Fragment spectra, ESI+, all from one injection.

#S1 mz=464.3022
m/z 70.0658; relInt 24; assignment C4H8N+
m/z 76.0399; relInt 30; assignment C2H6NO2+
m/z 84.0813; relInt 34; assignment C5H10N+
m/z 86.0968; relInt 22; assignment C5H12N+
m/z 93.0703; relInt 18; assignment C7H9+
m/z 95.0860; relInt 16; assignment C7H11+
m/z 129.1023; relInt 18
m/z 145.1010; relInt 16; assignment C11H13+
m/z 157.1013; relInt 21; assignment C12H13+
m/z 209.1325; relInt 32; assignment C16H17+
m/z 227.1427; relInt 25; assignment C16H19O+
m/z 235.1479; relInt 16; assignment C18H19+
m/z 317.2263; relInt 35; assignment C24H29+
m/z 335.2365; relInt 100; assignment C24H31O+
m/z 353.2472; relInt 32; assignment C24H33O2+
m/z 410.2690; relInt 54; assignment C26H36NO3+
m/z 428.2794; relInt 76; assignment C26H38NO4+
m/z 446.2901; relInt 57; assignment C26H40NO5+
Call: Ion C26H42NO6+, likely [M+H]+ of C26H41NO6; structure open. Likely class: Steroids and steroid derivatives. Estimated probability 0.93. Retention time: 152 s.
Possible structures for C26H41NO6 [M+H]+ (probability): 7-oxo-glycodeoxycholate, CC(CCC(=O)NCC(=O)O)C1CCC2C3C(=O)CC4CC(O)CCC4(C)C3CC(O)C12C, p=50%; not listed, p=50%

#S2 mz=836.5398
m/z 60.0814; relInt 7
m/z 67.0549; relInt 13; assignment C5H7+
m/z 69.0706; relInt 6; assignment C5H9+
m/z 71.0862; relInt 9; assignment C5H11+
m/z 79.0548; relInt 9; assignment C6H7+
m/z 81.0704; relInt 10; assignment C6H9+
m/z 83.0862; relInt 5; assignment C6H11+
m/z 86.0969; relInt 33
m/z 91.0546; relInt 16; assignment C7H7+
m/z 93.0702; relInt 7; assignment C7H9+
m/z 95.0860; relInt 9; assignment C7H11+
m/z 98.9846; relInt 7; assignment H4O4P+
m/z 105.0703; relInt 5; assignment C8H9+
m/z 117.0702; relInt 5; assignment C9H9+
m/z 124.9999; relInt 22
m/z 184.0734; relInt 100
m/z 416.3495; relInt 5
m/z 651.5340; relInt 53
Call: Fragments are those of a phosphatidylserine. Mass fits PS 40:6, C46H78NO10P, as [M+H]+. Retention time: 222 s.

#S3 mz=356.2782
m/z 57.0706; relInt 43; assignment C4H9+
m/z 69.0706; relInt 1
m/z 71.0860; relInt 2
m/z 77.0393; relInt 2
m/z 81.0703; relInt 1
m/z 89.0601; relInt 17
m/z 91.0546; relInt 3
m/z 93.0703; relInt 9; assignment C7H9+
m/z 95.0496; relInt 3
m/z 103.0545; relInt 2
m/z 119.0858; relInt 1
m/z 121.0649; relInt 47; assignment C8H9O+
m/z 133.0862; relInt 7
m/z 139.0754; relInt 3
m/z 147.0806; relInt 3
m/z 165.0910; relInt 21; assignment C10H13O2+
m/z 209.1174; relInt 1
m/z 227.1275; relInt 100; assignment C12H19O4+
Call: Ion formula C20H38NO4+; adduct and structure open. Likely class: Benzene and substituted derivatives. Estimated probability 1.00. Retention time: 180 s.

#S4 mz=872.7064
m/z 67.0547; relInt 2
m/z 69.0705; relInt 1
m/z 71.0736; relInt 3
m/z 81.0702; relInt 1
m/z 86.0969; relInt 29; assignment C5H12N+
m/z 95.0859; relInt 2
m/z 98.9846; relInt 3
m/z 104.1073; relInt 2
m/z 124.9999; relInt 20; assignment C2H6O4P+
m/z 184.0733; relInt 100; assignment C5H15NO4P+
m/z 185.0767; relInt 3
m/z 575.5012; relInt 2
m/z 872.7184; relInt 3; assignment C50H99NO8P+ (precursor)
Call: PC 42:1, C50H98NO8P, [M+H]+; phosphatidylcholine by its class-specific fragments. Retention time: 219 s.

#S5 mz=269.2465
m/z 55.0550; relInt 20; assignment C4H7+
m/z 57.0706; relInt 16; assignment C4H9+
m/z 67.0549; relInt 33; assignment C5H7+
m/z 69.0341; relInt 14; assignment C4H5O+
m/z 69.0705; relInt 25; assignment C5H9+
m/z 71.0861; relInt 11; assignment C5H11+
m/z 79.0548; relInt 28; assignment C6H7+
m/z 81.0704; relInt 40; assignment C6H9+
m/z 83.0860; relInt 15; assignment C6H11+
m/z 87.0445; relInt 21; assignment C4H7O2+
m/z 93.0703; relInt 28; assignment C7H9+
m/z 95.0859; relInt 30; assignment C7H11+
m/z 97.0652; relInt 10; assignment C6H9O+
m/z 107.0857; relInt 18; assignment C8H11+
m/z 109.1014; relInt 12; assignment C8H13+
m/z 121.1014; relInt 14; assignment C9H13+
m/z 135.1169; relInt 10; assignment C10H15+
m/z 269.2472; relInt 100; assignment C17H33O2+ (precursor)
Call: Ion formula C17H33O2+; adduct and structure open. Estimated probability 1.00. Retention time: 193 s.

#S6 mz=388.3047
m/z 55.0549; relInt 3
m/z 60.0816; relInt 10; assignment C3H10N+
m/z 67.0549; relInt 4
m/z 69.0705; relInt 8; assignment C5H9+
m/z 70.0658; relInt 3
m/z 81.0704; relInt 6; assignment C6H9+
m/z 85.0289; relInt 100; assignment C4H5O2+
m/z 86.0971; relInt 3
m/z 91.0546; relInt 8; assignment C7H7+
m/z 95.0858; relInt 3
m/z 105.0703; relInt 5; assignment C8H9+
m/z 109.1017; relInt 3
m/z 133.1013; relInt 35; assignment C10H13+
m/z 144.1018; relInt 3
m/z 145.0498; relInt 4; assignment C6H9O4+
m/z 151.0966; relInt 2
m/z 184.0738; relInt 3
m/z 388.3053; relInt 73; assignment C21H42NO5+ (precursor)
Call: acylcarnitine; CAR 14:0;O; C21H41NO5; [M+H]+. Retention time: 164 s.

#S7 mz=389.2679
m/z 81.0704; relInt 13; assignment C6H9+
m/z 93.0703; relInt 15; assignment C7H9+
m/z 95.0859; relInt 18; assignment C7H11+
m/z 105.0702; relInt 16; assignment C8H9+
m/z 107.0858; relInt 11; assignment C8H11+
m/z 119.0856; relInt 11; assignment C9H11+
m/z 143.0856; relInt 12; assignment C11H11+
m/z 145.1013; relInt 14; assignment C11H13+
m/z 157.1011; relInt 15; assignment C12H13+
m/z 197.1322; relInt 11; assignment C15H17+
m/z 209.1324; relInt 13; assignment C16H17+
m/z 245.1533; relInt 15; assignment C16H21O2+
m/z 271.1687; relInt 15; assignment C18H23O2+
m/z 317.2258; relInt 17; assignment C24H29+
m/z 335.2364; relInt 49; assignment C24H31O+
m/z 353.2469; relInt 100; assignment C24H33O2+
m/z 371.2575; relInt 48; assignment C24H35O3+
m/z 389.2701; relInt 26; assignment C24H37O4+ (precursor)
Call: Ion formula C24H37O4+; adduct and structure open. Likely class: Steroids and steroid derivatives. Estimated probability 1.00. Retention time: 157 s.

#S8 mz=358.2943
m/z 57.0341; relInt 2
m/z 57.0706; relInt 3
m/z 60.0815; relInt 8; assignment C3H10N+
m/z 67.0548; relInt 2
m/z 71.0861; relInt 2
m/z 79.0548; relInt 2
m/z 81.0704; relInt 3
m/z 85.0289; relInt 100; assignment C4H5O2+
m/z 85.1017; relInt 2
m/z 93.0702; relInt 2
m/z 95.0859; relInt 3
m/z 107.0858; relInt 2
m/z 109.1015; relInt 2
m/z 144.1022; relInt 2
m/z 197.1902; relInt 2
m/z 299.2216; relInt 7; assignment C17H31O4+
m/z 342.1955; relInt 4
m/z 358.2931; relInt 64; assignment C20H40NO4+ (precursor)
Call: acylcarnitine; CAR 13:0; C20H39NO4; [M+H]+. The spectrum gives chain length, not branching or attachment site. Retention time: 166 s.

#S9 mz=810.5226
m/z 57.0706; relInt 1
m/z 60.0815; relInt 5; assignment C3H10N+
m/z 67.0548; relInt 2
m/z 71.0735; relInt 6
m/z 71.0861; relInt 2
m/z 81.0703; relInt 1
m/z 86.0969; relInt 41; assignment C5H12N+
m/z 95.0859; relInt 1
m/z 98.9845; relInt 3
m/z 104.1073; relInt 2
m/z 124.9999; relInt 20; assignment C2H6O4P+
m/z 146.9817; relInt 8
m/z 184.0733; relInt 100; assignment C5H15NO4P+
m/z 627.4563; relInt 10; assignment C39H64O4P+
m/z 751.4473; relInt 11
m/z 810.5201; relInt 4
Call: Ion formula C44H77NO10P+; adduct and structure open. Likely class: Glycerophospholipids. Estimated probability 0.99. Retention time: 201 s.
Possible structures (probability): CCCCCC=CCC1C=CC(=O)C1=CC1OC1CCCC(=O)OC(COC(=O)CCCCCCCCCCCCCCC)COP(=O)(O)OCC[N+](C)(C)C as [M]+, p=9%; CCC=CCC=CC=CC(O)CCCCCCCC(=O)OCC(COP(=O)(O)OCC[N+](C)(C)C)OC(=O)CCCCCCCCc1oc(CCC)c(C)c1C as [M+H]+, p=5%; CCC=CCC=CC=CC(O)CCCCCCCC(=O)OC(COC(=O)CCCCCCCCc1oc(CCC)c(C)c1C)COP(=O)(O)OCC[N+](C)(C)C as [M+H]+, p=4%; CCC=CCC(O)C=CC=CCCCCCCCC(=O)OCC(COP(=O)(O)OCC[N+](C)(C)C)OC(=O)CCCCCCCCc1oc(CCC)c(C)c1C as [M+H]+, p=3%; not listed, p=79%

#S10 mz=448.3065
m/z 76.0398; relInt 37; assignment C2H6NO2+
m/z 81.0704; relInt 14; assignment C6H9+
m/z 95.0859; relInt 13; assignment C7H11+
m/z 105.0701; relInt 17; assignment C8H9+
m/z 107.0858; relInt 15; assignment C8H11+
m/z 119.0856; relInt 14; assignment C9H11+
m/z 145.1011; relInt 13; assignment C11H13+
m/z 157.1011; relInt 15; assignment C12H13+
m/z 158.0811; relInt 14; assignment C7H12NO3+
m/z 159.1167; relInt 14; assignment C12H15+
m/z 199.1481; relInt 15; assignment C15H19+
m/z 209.1323; relInt 25; assignment C16H17+
m/z 213.1636; relInt 15; assignment C16H21+
m/z 227.1430; relInt 15; assignment C16H19O+
m/z 319.2414; relInt 24; assignment C24H31+
m/z 337.2520; relInt 50; assignment C24H33O+
m/z 412.2841; relInt 100; assignment C26H38NO3+
m/z 430.2947; relInt 20; assignment C26H40NO4+
Call: Ion formula C26H42NO5+; adduct and structure open. Likely class: Steroids and steroid derivatives. Estimated probability 1.00. Retention time: 154 s.

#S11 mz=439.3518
m/z 55.0549; relInt 9; assignment C4H7+
m/z 56.0502; relInt 13; assignment C3H6N+
m/z 67.0549; relInt 13; assignment C5H7+
m/z 69.0706; relInt 11; assignment C5H9+
m/z 81.0704; relInt 20; assignment C6H9+
m/z 83.0860; relInt 10; assignment C6H11+
m/z 95.0859; relInt 24; assignment C7H11+
m/z 98.9845; relInt 9
m/z 155.0104; relInt 12
m/z 184.0737; relInt 10; assignment C9H12O4+•
m/z 196.1696; relInt 100; assignment C12H22NO+
m/z 210.1851; relInt 77; assignment C13H24NO+
m/z 213.1962; relInt 34; assignment C12H25N2O+
m/z 227.2117; relInt 21; assignment C13H27N2O+
m/z 403.3305; relInt 7; assignment C25H43N2O2+
m/z 421.3426; relInt 21; assignment C25H45N2O3+
m/z 422.3250; relInt 11
m/z 439.3534; relInt 26; assignment C25H47N2O4+ (precursor)
Call: Ion formula C25H47N2O4+; adduct and structure open. Estimated probability 0.97. Retention time: 164 s.

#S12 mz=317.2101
m/z 55.0550; relInt 20; assignment C4H7+
m/z 67.0548; relInt 49; assignment C5H7+
m/z 79.0547; relInt 24; assignment C6H7+
m/z 81.0704; relInt 33; assignment C6H9+
m/z 91.0546; relInt 34; assignment C7H7+
m/z 105.0702; relInt 30; assignment C8H9+
m/z 109.1014; relInt 23; assignment C8H13+
m/z 117.0701; relInt 24; assignment C9H9+
m/z 129.0698; relInt 18; assignment C10H9+
m/z 131.0855; relInt 26; assignment C10H11+
m/z 133.0648; relInt 26; assignment C9H9O+
m/z 147.0804; relInt 20; assignment C10H11O+
m/z 169.1012; relInt 18; assignment C13H13+
m/z 189.1272; relInt 18; assignment C13H17O+
m/z 215.1427; relInt 22; assignment C15H19O+
m/z 281.1893; relInt 18; assignment C20H25O+
m/z 299.1999; relInt 58; assignment C20H27O2+
m/z 317.2104; relInt 100; assignment C20H29O3+ (precursor)
Call: Ion formula C20H29O3+; adduct and structure open. Estimated probability 1.00. Retention time: 165 s.
Possible structures (probability): prostaglandin J2, CCCCCC(O)C=CC1=C(C=CCCCCC(=O)O)CCC1=O as [M+H-H2O]+, p=11%; CCCCC=CC=CC1=C(C=CCCCCC(=O)O)CCC1=O as [M+H]+, p=9%; not listed, p=80%

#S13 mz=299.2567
m/z 55.0550; relInt 39; assignment C4H7+
m/z 57.0706; relInt 100; assignment C4H9+
m/z 67.0549; relInt 49; assignment C5H7+
m/z 69.0705; relInt 54; assignment C5H9+
m/z 71.0861; relInt 81; assignment C5H11+
m/z 81.0704; relInt 79; assignment C6H9+
m/z 83.0860; relInt 57; assignment C6H11+
m/z 95.0859; relInt 56; assignment C7H11+
m/z 97.1015; relInt 49; assignment C7H13+
m/z 107.0858; relInt 19; assignment C8H11+
m/z 109.1014; relInt 31; assignment C8H13+
m/z 111.1170; relInt 18; assignment C8H15+
m/z 123.1168; relInt 24; assignment C9H15+
m/z 141.1274; relInt 31; assignment C9H17O+
m/z 245.2260; relInt 27; assignment C18H29+
m/z 263.2364; relInt 29; assignment C18H31O+
m/z 281.2470; relInt 18; assignment C18H33O2+
m/z 299.2573; relInt 59; assignment C18H35O3+ (precursor)
Call: Ion C18H35O3+, likely [M+H]+ of C18H34O3; structure open. Likely class: Fatty Acyls. Estimated probability 0.83. Retention time: 186 s.
Possible structures for C18H34O3 [M+H]+ (probability): 9-Oxooctadecanoic acid, CCCCCCCCCC(=O)CCCCCCCC(=O)O, p=46%; 10-Oxooctadecanoic acid, CCCCCCCCC(=O)CCCCCCCCC(=O)O, p=5%; FA 18:1+1O, CCCCCCCCC1OC1CCCCCCCC(=O)O, p=4%; not listed, p=45%

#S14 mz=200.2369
m/z 55.0549; relInt 2
m/z 55.9351; relInt 6
m/z 57.0706; relInt 100; assignment C4H9+
m/z 70.0401; relInt 1
m/z 70.0435; relInt 2
m/z 71.0861; relInt 79; assignment C5H11+
m/z 76.9333; relInt 2
m/z 85.1016; relInt 40; assignment C6H13+
m/z 88.0757; relInt 1
m/z 88.9688; relInt 2
m/z 117.9597; relInt 3
m/z 128.9506; relInt 8
m/z 135.9453; relInt 4
m/z 146.9610; relInt 7
m/z 153.9553; relInt 3
m/z 158.9613; relInt 4
m/z 169.9772; relInt 3
m/z 200.2372; relInt 92; assignment C13H30N+ (precursor)
Call: Ion formula C13H30N+; adduct and structure open. Likely class: Organonitrogen compounds. Estimated probability 1.00. Retention time: 164 s.

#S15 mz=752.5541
m/z 55.0549; relInt 26; assignment C4H7+
m/z 57.0343; relInt 14; assignment C3H5O+
m/z 57.0706; relInt 38; assignment C4H9+
m/z 67.0549; relInt 21; assignment C5H7+
m/z 69.0705; relInt 30; assignment C5H9+
m/z 71.0860; relInt 23; assignment C5H11+
m/z 79.0549; relInt 14; assignment C6H7+
m/z 81.0704; relInt 22; assignment C6H9+
m/z 83.0860; relInt 24; assignment C6H11+
m/z 85.1016; relInt 20; assignment C6H13+
m/z 86.0968; relInt 28; assignment C5H12N+
m/z 91.0544; relInt 17; assignment C7H7+
m/z 93.0702; relInt 17; assignment C7H9+
m/z 95.0859; relInt 15; assignment C7H11+
m/z 97.1015; relInt 17; assignment C7H13+
m/z 125.0000; relInt 22; assignment C2H6O4P+
m/z 184.0733; relInt 100; assignment C5H15NO4P+
m/z 611.5405; relInt 65; assignment C41H71O3+
Call: Tentative composition C43H79NO7P+. Estimated probability 0.76. Retention time: 211 s.

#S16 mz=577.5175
m/z 55.0550; relInt 24; assignment C4H7+
m/z 57.0706; relInt 36; assignment C4H9+
m/z 67.0549; relInt 31; assignment C5H7+
m/z 69.0705; relInt 28; assignment C5H9+
m/z 71.0861; relInt 21; assignment C5H11+
m/z 79.0547; relInt 9; assignment C6H7+
m/z 81.0704; relInt 32; assignment C6H9+
m/z 83.0860; relInt 22; assignment C6H11+
m/z 85.1015; relInt 12; assignment C6H13+
m/z 93.0703; relInt 11; assignment C7H9+
m/z 95.0859; relInt 35; assignment C7H11+
m/z 97.1014; relInt 14; assignment C7H13+
m/z 107.0858; relInt 5; assignment C8H11+
m/z 109.1014; relInt 15; assignment C8H13+
m/z 121.1013; relInt 9; assignment C9H13+
m/z 123.1170; relInt 6; assignment C9H15+
m/z 265.2530; relInt 6; assignment C18H33O+
m/z 577.5182; relInt 100; assignment C37H69O4+ (precursor)
Call: Tentative composition C37H69O4+. Retention time: 217 s.

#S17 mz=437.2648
m/z 55.0550; relInt 26
m/z 57.0342; relInt 11
m/z 67.0549; relInt 29
m/z 69.0705; relInt 39
m/z 81.0703; relInt 34; assignment C6H9+
m/z 83.0860; relInt 32; assignment C6H11+
m/z 93.0702; relInt 15; assignment C7H9+
m/z 95.0860; relInt 31; assignment C7H11+
m/z 97.1016; relInt 18; assignment C7H13+
m/z 98.9845; relInt 82; assignment H4O4P+
m/z 109.1013; relInt 17; assignment C8H13+
m/z 121.1011; relInt 16; assignment C9H13+
m/z 135.1167; relInt 13; assignment C10H15+
m/z 155.0103; relInt 91; assignment C3H8O5P+
m/z 184.0737; relInt 12
m/z 247.2420; relInt 12; assignment C18H31+
m/z 265.2522; relInt 45; assignment C18H33O+
m/z 339.2887; relInt 100; assignment C21H39O3+
Call: [M+H]+ of C21H41O7P. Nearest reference: LPA 18:1; the fit is partial. Compound class: lysophosphatidic acid. Retention time: 187 s.

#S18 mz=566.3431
m/z 57.0342; relInt 6; assignment C3H5O+
m/z 57.0706; relInt 18; assignment C4H9+
m/z 67.0548; relInt 5; assignment C5H7+
m/z 69.0703; relInt 4
m/z 71.0861; relInt 14; assignment C5H11+
m/z 81.0704; relInt 9; assignment C6H9+
m/z 83.0859; relInt 4
m/z 85.0289; relInt 44; assignment C4H5O2+
m/z 85.1017; relInt 8; assignment C6H13+
m/z 86.0969; relInt 7; assignment C5H12N+
m/z 95.0859; relInt 9; assignment C7H11+
m/z 97.1016; relInt 3
m/z 109.1016; relInt 4; assignment C8H13+
m/z 124.9998; relInt 4
m/z 159.0650; relInt 4; assignment C7H11O4+
m/z 184.0732; relInt 20; assignment C5H15NO4P+
m/z 341.3050; relInt 3
m/z 425.3250; relInt 100; assignment C25H45O5+
Call: Ion formula C27H53NO9P+; adduct and structure open. Likely class: Glycerophospholipids. Estimated probability 0.96. Retention time: 186 s.

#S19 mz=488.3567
m/z 57.0706; relInt 83; assignment C4H9+
m/z 89.0601; relInt 95
m/z 91.0546; relInt 10; assignment C7H7+
m/z 93.0703; relInt 13; assignment C7H9+
m/z 119.0496; relInt 6; assignment C8H7O+
m/z 121.0649; relInt 61; assignment C8H9O+
m/z 133.0860; relInt 54
m/z 147.0800; relInt 14; assignment C10H11O+
m/z 150.0674; relInt 7
m/z 165.0909; relInt 25; assignment C10H13O2+
m/z 177.1123; relInt 25
m/z 209.1169; relInt 10; assignment C12H17O3+
m/z 233.1889; relInt 24
m/z 271.1531; relInt 7; assignment C14H23O5+
m/z 277.2152; relInt 31
m/z 359.2057; relInt 100; assignment C18H31O7+
m/z 445.2693; relInt 8
m/z 471.3308; relInt 96; assignment C26H47O7+
Call: Ion formula C26H50NO7+; adduct and structure open. Likely class: Benzene and substituted derivatives. Estimated probability 1.00. Retention time: 180 s.

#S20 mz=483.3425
m/z 70.0657; relInt 25; assignment C4H8N+
m/z 76.0399; relInt 23; assignment C2H6NO2+
m/z 84.0813; relInt 24; assignment C5H10N+
m/z 86.0970; relInt 12; assignment C5H12N+
m/z 107.0858; relInt 12; assignment C8H11+
m/z 110.0715; relInt 16
m/z 157.1007; relInt 11; assignment C12H13+
m/z 159.1171; relInt 13; assignment C12H15+
m/z 209.1326; relInt 21; assignment C16H17+
m/z 213.1635; relInt 11; assignment C16H21+
m/z 227.1432; relInt 16; assignment C16H19O+
m/z 227.1801; relInt 11; assignment C17H23+
m/z 319.2417; relInt 22; assignment C24H31+
m/z 337.2523; relInt 31; assignment C24H33O+
m/z 412.2841; relInt 100; assignment C26H38NO3+
m/z 430.2945; relInt 68; assignment C26H40NO4+
m/z 448.3054; relInt 24; assignment C26H42NO5+
m/z 466.3167; relInt 21; assignment C26H44NO6+
Call: Ion formula C26H47N2O6+; adduct and structure open. Likely class: Steroids and steroid derivatives. Estimated probability 1.00. Retention time: 156 s.

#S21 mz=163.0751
m/z 53.0394; relInt 5; assignment C4H5+
m/z 79.0548; relInt 7; assignment C6H7+
m/z 81.0704; relInt 4; assignment C6H9+
m/z 91.0547; relInt 4; assignment C7H7+
m/z 93.0703; relInt 8; assignment C7H9+
m/z 95.0496; relInt 12; assignment C6H7O+
m/z 95.0859; relInt 4
m/z 105.0338; relInt 100; assignment C7H5O+
m/z 107.0495; relInt 5; assignment C7H7O+
m/z 107.0858; relInt 10; assignment C8H11+
m/z 117.0702; relInt 7; assignment C9H9+
m/z 121.1014; relInt 7
m/z 133.0285; relInt 15; assignment C8H5O2+
m/z 135.0441; relInt 15; assignment C8H7O2+
m/z 135.0802; relInt 4; assignment C9H11O+
m/z 145.0647; relInt 5; assignment C10H9O+
m/z 145.1011; relInt 5
m/z 163.0752; relInt 32; assignment C10H11O2+ (precursor)
Call: Ion formula C10H11O2+; adduct and structure open. Possibly formed in the source. Estimated probability 1.00. Retention time: 160 s.

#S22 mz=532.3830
m/z 57.0706; relInt 92; assignment C4H9+
m/z 89.0601; relInt 100
m/z 91.0546; relInt 13; assignment C7H7+
m/z 93.0704; relInt 17; assignment C7H9+
m/z 104.1073; relInt 40
m/z 121.0649; relInt 59; assignment C8H9O+
m/z 133.0859; relInt 65
m/z 147.0804; relInt 17; assignment C10H11O+
m/z 165.0914; relInt 19; assignment C10H13O2+
m/z 177.1124; relInt 28
m/z 209.1168; relInt 15; assignment C12H17O3+
m/z 233.1897; relInt 28; assignment C16H25O+
m/z 277.2156; relInt 31; assignment C18H29O2+
m/z 321.2419; relInt 17
m/z 403.2318; relInt 57; assignment C20H35O8+
m/z 473.2597; relInt 13
m/z 515.3580; relInt 75; assignment C28H51O8+
m/z 532.3812; relInt 19; assignment C28H54NO8+ (precursor)
Call: Ion formula C28H54NO8+; adduct and structure open. Likely class: Benzene and substituted derivatives. Estimated probability 0.99. Retention time: 179 s.

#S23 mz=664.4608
m/z 57.0706; relInt 71; assignment C4H9+
m/z 86.0968; relInt 8
m/z 87.0445; relInt 22; assignment C4H7O2+
m/z 89.0601; relInt 100; assignment C4H9O2+
m/z 121.0649; relInt 28; assignment C8H9O+
m/z 131.0702; relInt 9; assignment C6H11O3+
m/z 133.0860; relInt 69; assignment C6H13O3+
m/z 147.0803; relInt 14; assignment C10H11O+
m/z 165.0910; relInt 12; assignment C10H13O2+
m/z 177.1121; relInt 31; assignment C8H17O4+
m/z 184.0733; relInt 27; assignment C9H12O4+•
m/z 221.1381; relInt 8; assignment C10H21O5+
m/z 233.1898; relInt 25; assignment C16H25O+
m/z 277.2156; relInt 36; assignment C18H29O2+
m/z 321.2417; relInt 12; assignment C20H33O3+
m/z 535.3091; relInt 10
m/z 647.4351; relInt 19; assignment C34H63O11+
m/z 664.4627; relInt 19; assignment C34H66NO11+ (precursor)
Call: Ion formula C34H66NO11+; adduct and structure open. Estimated probability 1.00. Retention time: 178 s.

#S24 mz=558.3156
m/z 60.0814; relInt 6; assignment C3H10N+
m/z 67.0548; relInt 20; assignment C5H7+
m/z 70.0657; relInt 5; assignment C4H8N+
m/z 71.0736; relInt 9
m/z 79.0548; relInt 8; assignment C6H7+
m/z 81.0704; relInt 17; assignment C6H9+
m/z 86.0969; relInt 63; assignment C5H12N+
m/z 91.0546; relInt 6; assignment C7H7+
m/z 93.0703; relInt 9; assignment C7H9+
m/z 95.0859; relInt 12; assignment C7H11+
m/z 104.1073; relInt 100; assignment C5H14NO+
m/z 107.0857; relInt 5; assignment C8H11+
m/z 124.9999; relInt 7
m/z 146.9817; relInt 39; assignment C2H5NaO4P+
m/z 184.0733; relInt 22
m/z 375.2498; relInt 29; assignment C21H36NaO4+
m/z 499.2428; relInt 90; assignment C23H41NaO8P+
m/z 558.3163; relInt 59; assignment C26H50NNaO8P+ (precursor)
Call: Ion C26H50NNaO8P+, likely [M+Na]+ of C26H50NO8P; structure open. Likely class: Glycerophospholipids. Estimated probability 0.93. Retention time: 160 s.

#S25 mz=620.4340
m/z 57.0706; relInt 69; assignment C4H9+
m/z 87.0445; relInt 19; assignment C4H7O2+
m/z 89.0601; relInt 100; assignment C4H9O2+
m/z 93.0702; relInt 7; assignment C7H9+
m/z 121.0649; relInt 26; assignment C8H9O+
m/z 131.0704; relInt 9; assignment C6H11O3+
m/z 133.0859; relInt 60; assignment C6H13O3+
m/z 147.0805; relInt 11; assignment C10H11O+
m/z 165.0907; relInt 12; assignment C10H13O2+
m/z 175.0969; relInt 7; assignment C8H15O4+
m/z 177.1124; relInt 26; assignment C8H17O4+
m/z 184.0733; relInt 15; assignment C9H12O4+•
m/z 233.1898; relInt 23; assignment C16H25O+
m/z 277.2159; relInt 33; assignment C18H29O2+
m/z 321.2419; relInt 13; assignment C20H33O3+
m/z 491.2853; relInt 16; assignment C24H43O10+
m/z 603.4100; relInt 33; assignment C32H59O10+
m/z 620.4377; relInt 23; assignment C32H62NO10+ (precursor)
Call: Ion formula C32H62NO10+; adduct and structure open. Estimated probability 1.00. Retention time: 178 s.

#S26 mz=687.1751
m/z 70.0656; relInt 15; assignment C4H8N+
m/z 72.0814; relInt 10; assignment C4H10N+
m/z 84.0813; relInt 10; assignment C5H10N+
m/z 86.0970; relInt 15; assignment C5H12N+
m/z 110.0715; relInt 16; assignment C5H8N3+
m/z 120.0811; relInt 7; assignment C8H10N+
m/z 184.0736; relInt 8; assignment C5H15NO4P+
m/z 472.1325; relInt 10
m/z 485.1053; relInt 7
m/z 499.1189; relInt 14
m/z 500.1302; relInt 17
m/z 531.1435; relInt 7
m/z 541.1323; relInt 9
m/z 559.1426; relInt 28
m/z 587.1357; relInt 12
m/z 618.1531; relInt 7; assignment C20H33N3O17P+
m/z 645.1407; relInt 11; assignment C21H32N3O18P+•
m/z 646.1500; relInt 100; assignment C21H33N3O18P+
Call: Precursor ion composition C23H36N4O18P+; no structure assigned. Retention time: 167 s.

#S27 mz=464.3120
m/z 55.0550; relInt 12; assignment C4H7+
m/z 56.0502; relInt 7; assignment C3H6N+
m/z 67.0549; relInt 16; assignment C5H7+
m/z 69.0705; relInt 12; assignment C5H9+
m/z 70.0659; relInt 7; assignment C4H8N+
m/z 81.0704; relInt 19; assignment C6H9+
m/z 83.0860; relInt 7; assignment C6H11+
m/z 84.0813; relInt 18; assignment C5H10N+
m/z 95.0859; relInt 18; assignment C7H11+
m/z 98.9846; relInt 11; assignment C2H4KO2+
m/z 109.1014; relInt 7; assignment C8H13+
m/z 126.0220; relInt 14
m/z 155.0103; relInt 9; assignment C5H8KO3+
m/z 292.2994; relInt 78; assignment C20H38N+
m/z 310.3099; relInt 52; assignment C20H40NO+
m/z 390.2756; relInt 6; assignment C22H41KNO2+
m/z 446.3026; relInt 42; assignment C25H45KNO3+
m/z 464.3168; relInt 100; assignment C25H47KNO4+ (precursor)
Call: Ion formula C25H47KNO4+; adduct and structure open. Likely class: Fatty Acyls. Another ion of the same compound would help confirm this. Estimated probability 0.93. Retention time: 180 s.

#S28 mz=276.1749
m/z 55.0549; relInt 7
m/z 58.0659; relInt 17; assignment C3H8N+ dimethyliminium
m/z 69.0705; relInt 3
m/z 84.0813; relInt 17; assignment C5H10N+
m/z 91.0548; relInt 3; assignment C7H7+ benzyl/tropylium
m/z 97.1015; relInt 13
m/z 115.0544; relInt 5; assignment C9H7+
m/z 129.1277; relInt 5
m/z 153.0701; relInt 4; assignment C12H9+
m/z 191.0854; relInt 15; assignment C15H11+
m/z 203.0860; relInt 5; assignment C16H11+ (*C=C1c2ccccc2C=Cc2ccccc21)
m/z 204.0940; relInt 3
m/z 205.1009; relInt 12; assignment C16H13+ (*C=C1c2ccccc2C=Cc2ccccc21)
m/z 215.0852; relInt 27
m/z 216.0932; relInt 40; assignment C17H12+•
m/z 229.1010; relInt 4
m/z 231.1167; relInt 24; assignment C18H15+
m/z 276.1744; relInt 100; assignment C20H22N+ (precursor)
Call: [M+H]+ of cyclobenzaprine (C20H21N); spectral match. CN(C)CCC=C1c2ccccc2C=Cc2ccccc21. Class: Benzenoids / Dibenzocycloheptenes. Retention time: 154 s.

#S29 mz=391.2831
m/z 57.0706; relInt 13; assignment C4H9+
m/z 71.0861; relInt 12; assignment C5H11+
m/z 81.0703; relInt 15; assignment C6H9+
m/z 93.0703; relInt 12; assignment C7H9+
m/z 95.0859; relInt 14; assignment C7H11+
m/z 105.0701; relInt 11; assignment C8H9+
m/z 107.0858; relInt 13; assignment C8H11+
m/z 119.0856; relInt 12; assignment C9H11+
m/z 133.1011; relInt 11; assignment C10H13+
m/z 145.1012; relInt 14; assignment C11H13+
m/z 149.0233; relInt 100; assignment C8H5O3+
m/z 159.1166; relInt 16; assignment C12H15+
m/z 167.0340; relInt 11; assignment C8H7O4+
m/z 213.1636; relInt 9; assignment C16H21+
m/z 309.2573; relInt 13; assignment C23H33+
m/z 337.2520; relInt 10; assignment C24H33O+
m/z 355.2625; relInt 98; assignment C24H35O2+
m/z 373.2733; relInt 24; assignment C24H37O3+
Call: Ion formula C24H39O4+; adduct and structure open. Likely class: Steroids and steroid derivatives. Estimated probability 1.00. Retention time: 168 s.

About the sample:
MS platform: Q Exactive Plus
Run type: pooled QC
Method: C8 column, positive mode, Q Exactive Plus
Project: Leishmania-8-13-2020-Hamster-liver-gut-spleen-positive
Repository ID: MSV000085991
